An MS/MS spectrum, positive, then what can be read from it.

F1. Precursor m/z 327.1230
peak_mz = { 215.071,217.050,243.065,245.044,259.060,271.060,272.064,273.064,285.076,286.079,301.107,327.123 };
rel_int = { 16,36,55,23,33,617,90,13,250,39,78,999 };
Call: Precursor ion composition C19H19O5+; no structure assigned. Eluted at 294 s.
Assigned peaks: 327.123 precursor; 301.107 C17H17O5+; 285.076 C16H13O5+; 271.060 C15H11O5+; 259.060 C14H11O5+; 243.065 C14H11O4+; 217.050 C12H9O4+

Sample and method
Source: Penicillium janczewskii
Acquired on: impact HD
Preparation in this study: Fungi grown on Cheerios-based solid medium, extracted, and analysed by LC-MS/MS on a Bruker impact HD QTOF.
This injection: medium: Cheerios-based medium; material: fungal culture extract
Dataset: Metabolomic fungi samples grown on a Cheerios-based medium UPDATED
